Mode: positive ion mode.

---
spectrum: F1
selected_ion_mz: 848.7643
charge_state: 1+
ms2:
  848.7661: 100  # C53H102NO6+ (precursor)
  575.5003: 66  # C37H67O4+
  551.5004: 26  # C35H67O4+
  549.4871: 4  # C35H65O4+
  577.5125: 3
  663.6099: 2
-> [M+NH4]+ of TG 50:2, C53H98O6 (rule-based lipid annotation). Retention 15.1 min.

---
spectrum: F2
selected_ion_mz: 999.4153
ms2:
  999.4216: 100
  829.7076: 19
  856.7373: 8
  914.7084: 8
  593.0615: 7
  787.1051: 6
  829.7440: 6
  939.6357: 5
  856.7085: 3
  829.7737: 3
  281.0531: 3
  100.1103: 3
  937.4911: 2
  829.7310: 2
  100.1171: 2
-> No annotation. Retention 15.1 min.

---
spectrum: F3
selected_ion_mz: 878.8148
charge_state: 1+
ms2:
  878.8116: 100  # C55H108NO6+ (precursor)
  577.5159: 47  # C37H69O4+
  605.5466: 45  # C39H73O4+
  579.5305: 37
  876.0045: 1
-> triacylglycerol; TG 52:1; C55H104O6; [M+NH4]+. Retention 15.3 min.

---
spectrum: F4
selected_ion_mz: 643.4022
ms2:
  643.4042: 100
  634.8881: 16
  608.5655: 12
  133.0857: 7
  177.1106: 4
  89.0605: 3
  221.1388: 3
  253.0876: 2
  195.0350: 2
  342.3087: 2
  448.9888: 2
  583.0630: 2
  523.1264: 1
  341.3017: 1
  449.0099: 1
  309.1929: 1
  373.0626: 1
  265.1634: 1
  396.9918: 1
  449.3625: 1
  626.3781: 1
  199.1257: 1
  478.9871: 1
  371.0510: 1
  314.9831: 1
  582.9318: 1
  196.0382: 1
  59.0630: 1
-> No annotation. Retention 17.7 min.

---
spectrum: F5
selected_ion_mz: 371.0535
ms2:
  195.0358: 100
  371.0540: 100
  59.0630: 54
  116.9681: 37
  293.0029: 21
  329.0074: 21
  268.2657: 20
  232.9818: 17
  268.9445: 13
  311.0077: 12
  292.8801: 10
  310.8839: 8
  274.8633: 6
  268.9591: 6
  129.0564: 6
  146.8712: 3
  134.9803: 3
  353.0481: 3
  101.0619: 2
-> No confident match or formula. Retention 19.3 min.

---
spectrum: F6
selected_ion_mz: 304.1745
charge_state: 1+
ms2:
  113.0599: 100  # C6H9O2+
  304.1760: 16  # C14H26NO6+ (precursor)
  287.1471: 13  # C14H23O6+
  69.0350: 6
-> Composition C14H26NO6+; not identified further. Class: Carboxylic acids and derivatives. Confidence 1.00. Retention 19.5 min.

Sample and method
Organism: Mus musculus
Study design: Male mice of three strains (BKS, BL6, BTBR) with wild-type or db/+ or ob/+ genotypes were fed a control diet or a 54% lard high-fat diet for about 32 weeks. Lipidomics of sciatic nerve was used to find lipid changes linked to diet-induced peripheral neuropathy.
Run details: method: QTOF positive mode; strain: BTBR; time: 36 weeks of age; genotype: ob/+ heterozygote; material: sciatic nerve; treatment: high-fat diet (54% kcal lard)
Data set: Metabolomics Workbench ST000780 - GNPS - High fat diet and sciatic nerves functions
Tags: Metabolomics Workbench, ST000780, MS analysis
